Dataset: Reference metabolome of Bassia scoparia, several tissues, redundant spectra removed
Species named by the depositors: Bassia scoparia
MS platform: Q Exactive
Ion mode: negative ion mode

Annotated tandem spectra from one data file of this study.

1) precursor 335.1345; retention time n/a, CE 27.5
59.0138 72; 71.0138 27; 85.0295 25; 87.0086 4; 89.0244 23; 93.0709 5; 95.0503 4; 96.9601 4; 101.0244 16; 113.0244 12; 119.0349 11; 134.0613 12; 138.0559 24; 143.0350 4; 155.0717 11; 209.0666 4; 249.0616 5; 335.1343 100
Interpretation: The ion is C14H23O9-. (p = 1.00).
Annotated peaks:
- 59.0138 = C2H3O2-
- 71.0138 = C3H3O2-
- 85.0295 = C4H5O2-
- 87.0086 = C3H3O3-
- 89.0244 = C3H5O3-
- 93.0709 = C7H9-
- 95.0503 = C6H7O-
- 101.0244 = C4H5O3-
- 113.0244 = C5H5O3-
- 119.0349 = C4H7O4-
- 143.0350 = C6H7O4- loss of C8H16O5
- 155.0717 = C8H11O3- loss of C6H12O6
- 209.0666 = C7H13O7- loss of C7H10O2
- 249.0616 = C9H13O8- loss of C5H10O
- 335.1343 = C14H23O9- (precursor)

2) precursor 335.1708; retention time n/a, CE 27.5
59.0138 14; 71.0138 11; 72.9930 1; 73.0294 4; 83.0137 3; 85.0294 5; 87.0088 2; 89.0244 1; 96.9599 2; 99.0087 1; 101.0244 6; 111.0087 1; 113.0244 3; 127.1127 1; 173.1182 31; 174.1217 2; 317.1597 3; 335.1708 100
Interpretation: Likely formula C15H28O8 ([M-H]-, ion C15H27O8-). (p = 0.99).
Annotated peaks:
- 59.0138 = C2H3O2-
- 71.0138 = C3H3O2-
- 73.0294 = C3H5O2-
- 83.0137 = C4H3O2-
- 85.0294 = C4H5O2-
- 87.0088 = C3H3O3-
- 99.0087 = C4H3O3-
- 101.0244 = C4H5O3-
- 111.0087 = C5H3O3-
- 113.0244 = C5H5O3-
- 127.1127 = C8H15O-
- 173.1182 = C9H17O3- loss of C6H10O5
- 335.1708 = C15H27O8- (precursor)
Ranked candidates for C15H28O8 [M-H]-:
- O=C(O)CCCCCCCCOC1OC(CO)C(O)C(O)C1O (in silico) (0.16)
- other (0.84)

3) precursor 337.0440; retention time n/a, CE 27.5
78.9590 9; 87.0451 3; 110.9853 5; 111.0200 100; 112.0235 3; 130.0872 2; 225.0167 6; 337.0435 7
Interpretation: Likely formula C10H15N2O9P ([M-H]-, ion C10H14N2O9P-). (p = 0.95).
Annotated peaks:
- 78.9590 = O3P-
- 110.9853 = CH4O4P-
- 111.0200 = C4H3N2O2-
- 337.0435 = C10H14N2O9P- (precursor)
Ranked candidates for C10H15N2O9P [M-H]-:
- COP(=O)(O)OCC1OC(n2ccc(=O)[nH]c2=O)C(O)C1O (0.45)
- O=c1ccn(C2OC(C(O)CP(=O)(O)O)C(O)C2O)c(=O)[nH]1 (0.13)
- COC1C(O)C(COP(=O)(O)O)OC1n1ccc(=O)[nH]c1=O (0.10)
- other (0.32)

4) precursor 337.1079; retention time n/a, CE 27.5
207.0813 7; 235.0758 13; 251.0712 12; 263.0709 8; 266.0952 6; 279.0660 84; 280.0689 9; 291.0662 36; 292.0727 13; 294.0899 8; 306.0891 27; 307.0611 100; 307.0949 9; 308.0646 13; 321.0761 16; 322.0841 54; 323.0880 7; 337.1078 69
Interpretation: Likely formula C20H18O5 ([M-H]-, ion C20H17O5-). (p = 0.99).
Annotated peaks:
- 207.0813 = C15H11O- loss of C5H6O4
- 251.0712 = C16H11O3- loss of C4H6O2
- 279.0660 = C17H11O4- loss of C3H6O
- 291.0662 = C18H11O4- loss of C2H6O
- 307.0611 = C18H11O5- loss of C2H6
- 337.1078 = C20H17O5- (precursor)

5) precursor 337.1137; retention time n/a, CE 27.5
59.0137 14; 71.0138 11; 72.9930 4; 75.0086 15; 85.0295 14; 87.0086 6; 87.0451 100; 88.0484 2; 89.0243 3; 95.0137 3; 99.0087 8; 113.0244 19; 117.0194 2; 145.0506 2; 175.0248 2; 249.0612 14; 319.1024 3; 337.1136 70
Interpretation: Likely formula C13H22O10 ([M-H]-, ion C13H21O10-). (p = 0.99).
Annotated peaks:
- 59.0137 = C2H3O2-
- 71.0138 = C3H3O2-
- 72.9930 = C2HO3-
- 75.0086 = C2H3O3-
- 85.0295 = C4H5O2-
- 87.0086 = C3H3O3-
- 87.0451 = C4H7O2-
- 99.0087 = C4H3O3-
- 113.0244 = C5H5O3-
- 249.0612 = C9H13O8- loss of C4H8O2
- 337.1136 = C13H21O10- (precursor)

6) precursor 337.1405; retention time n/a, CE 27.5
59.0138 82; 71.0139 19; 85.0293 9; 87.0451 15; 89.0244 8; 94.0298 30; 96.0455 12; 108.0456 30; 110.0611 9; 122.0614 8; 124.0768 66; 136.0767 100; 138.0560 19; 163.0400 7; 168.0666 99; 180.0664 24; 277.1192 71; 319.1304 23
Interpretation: Precursor ion composition C16H21N2O6-; no structure assigned.
Annotated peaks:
- 59.0138 = C2H3O2-
- 71.0139 = C3H3O2-
- 85.0293 = C4H5O2-
- 87.0451 = C4H7O2-
- 89.0244 = C3H5O3-
- 94.0298 = C5H4NO-
- 96.0455 = C5H6NO-
- 108.0456 = C6H6NO-
- 110.0611 = C6H8NO-
- 122.0614 = C7H8NO-
- 124.0768 = C7H10NO-
- 136.0767 = C8H10NO-
- 138.0560 = C7H8NO2- loss of C9H13NO4
- 163.0400 = C9H7O3- loss of C7H14N2O3
- 168.0666 = C8H10NO3- loss of C8H11NO3
- 180.0664 = C9H10NO3- loss of C7H11NO3
- 277.1192 = C14H17N2O4- loss of C2H4O2
- 319.1304 = C16H19N2O5- loss of H2O

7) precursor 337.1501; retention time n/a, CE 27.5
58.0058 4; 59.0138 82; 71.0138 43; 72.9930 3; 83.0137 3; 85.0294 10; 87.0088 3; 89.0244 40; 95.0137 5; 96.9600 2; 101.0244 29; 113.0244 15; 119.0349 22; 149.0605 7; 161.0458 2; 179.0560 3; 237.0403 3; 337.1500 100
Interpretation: Likely formula C14H26O9 ([M-H]-, ion C14H25O9-). (p = 0.97).
Annotated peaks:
- 59.0138 = C2H3O2-
- 71.0138 = C3H3O2-
- 85.0294 = C4H5O2-
- 89.0244 = C3H5O3-
- 95.0137 = C5H3O2-
- 101.0244 = C4H5O3-
- 113.0244 = C5H5O3-
- 119.0349 = C4H7O4-
- 149.0605 = C9H9O2- loss of C5H16O7
- 337.1500 = C14H25O9- (precursor)

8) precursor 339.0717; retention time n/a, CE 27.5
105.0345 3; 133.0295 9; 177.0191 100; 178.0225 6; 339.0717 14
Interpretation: C15H16O9, seen as [M-H]-. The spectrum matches Esculin, C1(Oc2cc3ccc(=O)oc3cc2O)OC(CO)C(O)C(O)C1O (MSI level 2). The isomer Cichoriin (O=c1ccc2cc(O)c(OC3OC(CO)C(O)C(O)C3O)cc2o1) fits about as well. Belongs to Coumarins and derivatives.
Annotated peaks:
- 105.0345 = C7H5O-
- 133.0295 = C8H5O2-
- 177.0191 = C9H5O4- loss of C6H10O5
- 339.0717 = C15H15O9- (precursor)

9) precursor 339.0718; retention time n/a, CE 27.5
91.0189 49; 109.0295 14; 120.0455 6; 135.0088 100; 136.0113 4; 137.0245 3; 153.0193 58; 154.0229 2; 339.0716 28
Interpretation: Likely formula C15H16O9 ([M-H]-, ion C15H15O9-). (p = 0.98).
Annotated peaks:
- 109.0295 = C6H5O2-
- 153.0193 = C7H5O4- loss of C8H10O5
- 339.0716 = C15H15O9- (precursor)

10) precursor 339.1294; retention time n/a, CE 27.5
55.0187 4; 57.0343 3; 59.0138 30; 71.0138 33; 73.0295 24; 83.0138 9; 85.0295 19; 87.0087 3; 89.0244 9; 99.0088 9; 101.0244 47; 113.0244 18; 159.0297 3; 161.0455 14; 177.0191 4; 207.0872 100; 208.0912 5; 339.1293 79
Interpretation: The ion is C13H23O10-. Likely class: Organooxygen compounds. (p = 1.00).
Annotated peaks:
- 59.0138 = C2H3O2-
- 71.0138 = C3H3O2-
- 73.0295 = C3H5O2-
- 83.0138 = C4H3O2-
- 85.0295 = C4H5O2-
- 89.0244 = C3H5O3-
- 99.0088 = C4H3O3-
- 101.0244 = C4H5O3-
- 113.0244 = C5H5O3-
- 161.0455 = C6H9O5- loss of C7H14O5
- 177.0191 = C9H5O4- loss of C4H18O6
- 207.0872 = C8H15O6- loss of C5H8O4
- 339.1293 = C13H23O10- (precursor)

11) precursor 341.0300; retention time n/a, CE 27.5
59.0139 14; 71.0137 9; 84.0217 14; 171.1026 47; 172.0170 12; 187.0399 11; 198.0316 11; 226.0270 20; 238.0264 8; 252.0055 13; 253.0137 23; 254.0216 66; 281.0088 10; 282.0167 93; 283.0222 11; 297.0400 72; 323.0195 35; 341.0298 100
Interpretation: The ion is C17H9O8-. (p = 0.99)

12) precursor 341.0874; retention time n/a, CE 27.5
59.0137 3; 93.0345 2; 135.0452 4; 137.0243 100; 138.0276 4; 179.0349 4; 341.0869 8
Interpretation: Likely formula C15H18O9 ([M-H]-, ion C15H17O9-). (p = 0.97).
Annotated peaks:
- 135.0452 = C8H7O2-
- 137.0243 = C7H5O3-
- 179.0349 = C9H7O4- loss of C6H10O5
- 341.0869 = C15H17O9- (precursor)

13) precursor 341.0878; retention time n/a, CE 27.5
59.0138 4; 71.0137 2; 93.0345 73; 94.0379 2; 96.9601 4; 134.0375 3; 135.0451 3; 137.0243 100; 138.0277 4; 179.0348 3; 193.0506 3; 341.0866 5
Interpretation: Likely formula C15H18O9 ([M-H]-, ion C15H17O9-). (p = 0.98).
Annotated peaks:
- 93.0345 = C6H5O-
- 137.0243 = C7H5O3-
- 341.0866 = C15H17O9- (precursor)

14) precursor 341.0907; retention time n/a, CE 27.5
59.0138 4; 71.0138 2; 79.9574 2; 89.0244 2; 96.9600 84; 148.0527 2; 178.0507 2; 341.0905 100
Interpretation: Likely formula C12H22O9S ([M-H]-, ion C12H21O9S-). (p = 0.98).
Annotated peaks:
- 59.0138 = C2H3O2-
- 96.9600 = HO4S-
- 341.0905 = C12H21O9S- (precursor)

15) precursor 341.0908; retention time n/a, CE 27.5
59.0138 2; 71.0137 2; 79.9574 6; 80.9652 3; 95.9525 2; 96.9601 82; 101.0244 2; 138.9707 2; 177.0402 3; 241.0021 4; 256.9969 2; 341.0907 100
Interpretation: Likely formula C12H22O9S ([M-H]-, ion C12H21O9S-). (p = 0.99).
Annotated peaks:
- 96.9601 = HO4S-
- 241.0021 = C6H9O8S- loss of C6H12O
- 341.0907 = C12H21O9S- (precursor)

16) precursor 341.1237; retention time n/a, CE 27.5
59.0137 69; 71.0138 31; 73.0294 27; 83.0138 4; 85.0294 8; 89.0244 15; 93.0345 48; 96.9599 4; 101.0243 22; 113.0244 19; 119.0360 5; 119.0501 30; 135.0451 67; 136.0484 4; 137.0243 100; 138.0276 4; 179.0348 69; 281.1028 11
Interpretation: The ion is C16H21O8-. Likely class: Organooxygen compounds. (p = 1.00).
Annotated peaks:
- 59.0137 = C2H3O2-
- 71.0138 = C3H3O2-
- 73.0294 = C3H5O2-
- 83.0138 = C4H3O2-
- 85.0294 = C4H5O2-
- 89.0244 = C3H5O3-
- 93.0345 = C6H5O-
- 101.0243 = C4H5O3-
- 113.0244 = C5H5O3-
- 119.0360 = C4H7O4-
- 119.0501 = C8H7O-
- 135.0451 = C8H7O2-
- 137.0243 = C7H5O3-
- 179.0348 = C9H7O4- loss of C7H14O4
- 281.1028 = C14H17O6- loss of C2H4O2

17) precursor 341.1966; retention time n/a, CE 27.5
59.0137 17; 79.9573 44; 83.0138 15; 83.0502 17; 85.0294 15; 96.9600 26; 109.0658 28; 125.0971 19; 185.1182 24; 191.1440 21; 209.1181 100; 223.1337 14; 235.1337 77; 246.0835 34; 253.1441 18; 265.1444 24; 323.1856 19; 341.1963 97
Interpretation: Likely formula C18H30O6 ([M-H]-, ion C18H29O6-). (p = 0.99).
Annotated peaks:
- 59.0137 = C2H3O2-
- 83.0138 = C4H3O2-
- 83.0502 = C5H7O-
- 85.0294 = C4H5O2-
- 109.0658 = C7H9O-
- 125.0971 = C8H13O-
- 185.1182 = C10H17O3- loss of C8H12O3
- 191.1440 = C13H19O- loss of C5H10O5
- 209.1181 = C12H17O3- loss of C6H12O3
- 223.1337 = C13H19O3- loss of C5H10O3
- 235.1337 = C14H19O3- loss of C4H10O3
- 253.1441 = C14H21O4- loss of C4H8O2
- 265.1444 = C15H21O4- loss of C3H8O2
- 341.1963 = C18H29O6- (precursor)

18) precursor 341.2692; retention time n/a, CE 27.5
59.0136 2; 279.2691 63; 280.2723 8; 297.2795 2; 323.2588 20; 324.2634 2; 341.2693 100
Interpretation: Likely formula C20H38O4 ([M-H]-, ion C20H37O4-). Likely class: Fatty Acyls. (p = 0.99).
Annotated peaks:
- 279.2691 = C19H35O- loss of CH2O3
- 323.2588 = C20H35O3- loss of H2O
- 341.2693 = C20H37O4- (precursor)
Ranked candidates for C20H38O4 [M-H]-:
- Eicosanedioic acid, O=C(O)CCCCCCCCCCCCCCCCCCC(=O)O (0.29)
- 2,6,10,14-tetramethylhexadecanedioic acid, CC(CCCC(C)CCCC(C)C(=O)O)CCCC(C)CC(=O)O (0.08)
- other (0.63)

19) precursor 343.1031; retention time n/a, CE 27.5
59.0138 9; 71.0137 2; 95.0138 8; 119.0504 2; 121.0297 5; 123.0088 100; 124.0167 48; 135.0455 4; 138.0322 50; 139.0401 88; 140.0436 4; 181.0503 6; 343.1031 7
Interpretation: Likely formula C15H20O9 ([M-H]-, ion C15H19O9-). Likely class: Organooxygen compounds. (p = 1.00).
Annotated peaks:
- 59.0138 = C2H3O2-
- 95.0138 = C5H3O2-
- 121.0297 = C7H5O2-
- 124.0167 = C6H4O3-•
- 138.0322 = C7H6O3-•
- 139.0401 = C7H7O3-
- 181.0503 = C9H9O4- loss of C6H10O5
- 343.1031 = C15H19O9- (precursor)
Ranked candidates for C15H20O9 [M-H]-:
- COc1cc(OC2OC(COC(C)=O)C(O)C(O)C2O)ccc1O (in silico) (0.08)
- COc1cc(O)ccc1OC1OC(COC(C)=O)C(O)C(O)C1O (in silico) (0.05)
- COc1cc(OC2OC(CO)C(O)C(O)C2OC(C)=O)ccc1O (in silico) (0.03)
- other (0.84)

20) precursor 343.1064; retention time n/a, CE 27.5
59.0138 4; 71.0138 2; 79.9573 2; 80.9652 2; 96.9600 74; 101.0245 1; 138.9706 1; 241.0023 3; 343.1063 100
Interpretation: Likely formula C12H24O9S ([M-H]-, ion C12H23O9S-). (p = 0.98).
Annotated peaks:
- 59.0138 = C2H3O2-
- 96.9600 = HO4S-
- 241.0023 = C6H9O8S- loss of C6H14O
- 343.1063 = C12H23O9S- (precursor)

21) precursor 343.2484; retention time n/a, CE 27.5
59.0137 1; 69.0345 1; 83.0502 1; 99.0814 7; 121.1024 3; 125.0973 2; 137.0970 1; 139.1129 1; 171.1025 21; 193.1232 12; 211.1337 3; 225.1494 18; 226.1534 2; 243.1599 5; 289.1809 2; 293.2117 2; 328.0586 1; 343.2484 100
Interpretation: Likely formula C19H36O5 ([M-H]-, ion C19H35O5-). Likely class: Fatty Acyls. (p = 1.00).
Annotated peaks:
- 59.0137 = C2H3O2-
- 69.0345 = C4H5O-
- 83.0502 = C5H7O-
- 99.0814 = C6H11O-
- 121.1024 = C9H13-
- 125.0973 = C8H13O-
- 137.0970 = C9H13O-
- 139.1129 = C9H15O-
- 171.1025 = C9H15O3- loss of C10H20O2
- 211.1337 = C12H19O3- loss of C7H16O2
- 225.1494 = C13H21O3- loss of C6H14O2
- 243.1599 = C13H23O4- loss of C6H12O
- 343.2484 = C19H35O5- (precursor)
Ranked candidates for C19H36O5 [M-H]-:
- 9,13-dihydroxy-12-methoxyoctadec-10-enoic acid, CCCCCC(O)C(C=CC(O)CCCCCCCC(=O)O)OC (0.30)
- 9,13-dihydroxy-10-methoxyoctadec-11-enoic acid, CCCCCC(O)C=CC(OC)C(O)CCCCCCCC(=O)O (0.05)
- 12,13-dihydroxy-11-methoxy-9-octadecenoic acid, CCCCCC(O)C(O)C(C=CCCCCCCCC(=O)O)OC (0.04)
- other (0.61)

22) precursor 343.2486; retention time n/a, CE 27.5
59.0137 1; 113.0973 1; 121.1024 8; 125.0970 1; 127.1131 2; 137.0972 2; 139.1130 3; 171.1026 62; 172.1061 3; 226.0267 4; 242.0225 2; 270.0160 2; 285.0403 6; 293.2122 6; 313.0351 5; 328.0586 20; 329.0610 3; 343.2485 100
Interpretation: Likely formula C19H36O5 ([M-H]-, ion C19H35O5-). Likely class: Fatty Acyls. (p = 0.93).
Annotated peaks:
- 121.1024 = C9H13-
- 139.1130 = C9H15O-
- 171.1026 = C9H15O3- loss of C10H20O2
- 293.2122 = C18H29O3- loss of CH6O2
- 343.2485 = C19H35O5- (precursor)
Ranked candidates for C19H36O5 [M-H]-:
- 9,13-dihydroxy-10-methoxyoctadec-11-enoic acid, CCCCCC(O)C=CC(OC)C(O)CCCCCCCC(=O)O (0.30)
- 9,12-dihydroxy-13-methoxyoctadec-10-enoic acid, CCCCCC(OC)C(O)C=CC(O)CCCCCCCC(=O)O (0.06)
- 9,13-dihydroxy-12-methoxyoctadec-10-enoic acid, CCCCCC(O)C(C=CC(O)CCCCCCCC(=O)O)OC (0.05)
- other (0.59)

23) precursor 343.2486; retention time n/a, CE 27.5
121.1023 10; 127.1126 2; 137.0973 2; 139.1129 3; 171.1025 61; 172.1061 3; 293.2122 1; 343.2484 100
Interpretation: Likely formula C19H36O5 ([M-H]-, ion C19H35O5-). Likely class: Fatty Acyls. (p = 0.98).
Annotated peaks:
- 121.1023 = C9H13-
- 139.1129 = C9H15O-
- 171.1025 = C9H15O3- loss of C10H20O2
- 343.2484 = C19H35O5- (precursor)
Ranked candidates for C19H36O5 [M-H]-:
- 9,13-dihydroxy-10-methoxyoctadec-11-enoic acid, CCCCCC(O)C=CC(OC)C(O)CCCCCCCC(=O)O (0.30)
- 9,12-dihydroxy-13-methoxyoctadec-10-enoic acid, CCCCCC(OC)C(O)C=CC(O)CCCCCCCC(=O)O (0.06)
- 9,13-dihydroxy-12-methoxyoctadec-10-enoic acid, CCCCCC(O)C(C=CC(O)CCCCCCCC(=O)O)OC (0.05)
- other (0.59)

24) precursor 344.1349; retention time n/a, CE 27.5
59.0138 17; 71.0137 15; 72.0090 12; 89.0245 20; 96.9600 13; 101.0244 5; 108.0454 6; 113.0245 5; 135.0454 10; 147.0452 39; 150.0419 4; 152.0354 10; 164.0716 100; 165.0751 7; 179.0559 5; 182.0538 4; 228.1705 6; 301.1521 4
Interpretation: The ion is C15H22NO8-. (p = 0.97).
Annotated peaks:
- 59.0138 = C2H3O2-
- 71.0137 = C3H3O2-
- 72.0090 = C2H2NO2-
- 89.0245 = C3H5O3-
- 101.0244 = C4H5O3-
- 108.0454 = C6H6NO-
- 113.0245 = C5H5O3-
- 135.0454 = C8H7O2-
- 147.0452 = C9H7O2- loss of C6H15NO6
- 152.0354 = C7H6NO3- loss of C8H16O5
- 164.0716 = C9H10NO2- loss of C6H12O6
- 179.0559 = C6H11O6- loss of C9H11NO2
Ranked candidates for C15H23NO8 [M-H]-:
- NC(Cc1ccccc1)C(=O)OC(O)C(O)C(O)C(O)C(O)CO (0.34)
- O=C(O)C(Cc1ccccc1)NC(O)C(O)C(O)C(O)C(O)CO (0.08)
- other (0.58)

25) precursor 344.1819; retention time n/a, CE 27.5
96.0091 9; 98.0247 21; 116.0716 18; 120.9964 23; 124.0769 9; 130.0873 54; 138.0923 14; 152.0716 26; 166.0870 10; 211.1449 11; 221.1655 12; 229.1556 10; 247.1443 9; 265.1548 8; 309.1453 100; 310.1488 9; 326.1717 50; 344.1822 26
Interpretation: Likely formula C15H27N3O6 ([M-H]-, ion C15H26N3O6-). Likely class: Polypeptides. (p = 0.97).
Annotated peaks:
- 96.0091 = C4H2NO2-
- 98.0247 = C4H4NO2-
- 116.0716 = C5H10NO2-
- 124.0769 = C7H10NO-
- 130.0873 = C6H12NO2-
- 138.0923 = C8H12NO-
- 152.0716 = C8H10NO2- loss of C7H16N2O4
- 166.0870 = C9H12NO2- loss of C6H14N2O4
- 211.1449 = C11H19N2O2- loss of C4H7NO4
- 221.1655 = C13H21N2O- loss of C2H5NO5
- 229.1556 = C11H21N2O3- loss of C4H5NO3
- 309.1453 = C15H21N2O5- loss of H2O + NH3
- 344.1822 = C15H26N3O6- (precursor)
Ranked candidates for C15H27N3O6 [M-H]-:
- Asp-Leu-Val, CC(C)CC(NC(=O)C(N)CC(=O)O)C(=O)NC(C(=O)O)C(C)C (0.08)
- Asp-Val-Ile, CCC(C)C(NC(=O)C(NC(=O)C(N)CC(=O)O)C(C)C)C(=O)O (0.07)
- Asp-Val-Leu, CC(C)CC(NC(=O)C(NC(=O)C(N)CC(=O)O)C(C)C)C(=O)O (0.06)
- Asp-Ile-Val, CCC(C)C(NC(=O)C(N)CC(=O)O)C(=O)NC(C(=O)O)C(C)C (0.04)
- other (0.75)

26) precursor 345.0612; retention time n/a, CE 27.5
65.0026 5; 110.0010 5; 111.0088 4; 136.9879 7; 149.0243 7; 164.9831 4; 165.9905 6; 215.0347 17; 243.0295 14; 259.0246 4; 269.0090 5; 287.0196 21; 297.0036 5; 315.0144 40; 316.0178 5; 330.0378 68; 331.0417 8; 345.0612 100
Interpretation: Level 3: C17H14O8 | [M-H]- | Axillarin or isomer | Oc1ccc(-c2oc3cc(O)c(OC)c(O)c3c(=O)c2OC)cc1O Alternative with the same formula: Limocitrin (COc1cc(-c2oc3c(OC)c(O)cc(O)c3c(=O)c2O)ccc1O). (Phenylpropanoids and polyketides / Flavonoids).
Annotated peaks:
- 65.0026 = C4HO-
- 111.0088 = C5H3O3-
- 149.0243 = C8H5O3- loss of C9H8O5
- 215.0347 = C12H7O4- loss of C5H6O4
- 243.0295 = C13H7O5- loss of C4H6O3
- 259.0246 = C13H7O6- loss of C4H6O2
- 330.0378 = C16H10O8-•
- 345.0612 = C17H13O8- (precursor)

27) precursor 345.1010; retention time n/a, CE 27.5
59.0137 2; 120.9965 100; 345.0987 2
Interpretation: Likely formula C15H22O7S ([M-H]-, ion C15H21O7S-). (p = 0.96).
Annotated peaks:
- 120.9965 = C3H5O3S-
- 345.0987 = C15H21O7S- (precursor)
Ranked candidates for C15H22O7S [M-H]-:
- CC(=O)OC(CSC1CCC(=O)OC(C)CCC(=O)C1)C(=O)O (0.12)
- CC1CCCCCC(=O)C(=O)CC(SCC(O)C(=O)O)C(=O)O1 (in silico) (0.06)
- other (0.82)

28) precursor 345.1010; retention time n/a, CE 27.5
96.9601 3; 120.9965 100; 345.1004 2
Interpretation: Likely formula C15H22O7S ([M-H]-, ion C15H21O7S-). (p = 0.96).
Annotated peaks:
- 120.9965 = C3H5O3S-
- 345.1004 = C15H21O7S- (precursor)
Ranked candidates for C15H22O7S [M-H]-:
- CC(=O)OC(CSC1CCC(=O)OC(C)CCC(=O)C1)C(=O)O (0.12)
- CC1CCCCCC(=O)C(=O)CC(SCC(O)C(=O)O)C(=O)O1 (in silico) (0.06)
- other (0.82)

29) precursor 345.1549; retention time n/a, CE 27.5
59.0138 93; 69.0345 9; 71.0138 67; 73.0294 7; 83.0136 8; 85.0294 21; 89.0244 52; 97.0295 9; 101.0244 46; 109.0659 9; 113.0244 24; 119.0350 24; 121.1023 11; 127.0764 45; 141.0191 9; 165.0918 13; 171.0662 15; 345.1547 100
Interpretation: Level 3: related to the [M-H]- ion of 2-methylidene-4-[(2R,3R,4S,5S,6R)-3,4,5-trihydroxy-6-(hydroxymethyl)oxan-2-yl]oxybutanoic acid, C=C(CCOC1OC(CO)C(O)C(O)C1O)C(=O)O, with +C5H8 (+68.0626 Da). Formula C16H26O8, [M-H]-. Treat the relationship as a lead only.
Annotated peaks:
- 59.0138 = C2H3O2-
- 71.0138 = C3H3O2-
- 73.0294 = C3H5O2-
- 83.0136 = C4H3O2-
- 85.0294 = C4H5O2-
- 89.0244 = C3H5O3-
- 97.0295 = C5H5O2-
- 101.0244 = C4H5O3-
- 113.0244 = C5H5O3-
- 119.0350 = C4H7O4-
- 127.0764 = C7H11O2-
- 165.0918 = C10H13O2- loss of C6H12O6
- 345.1547 = C16H25O8- (precursor)
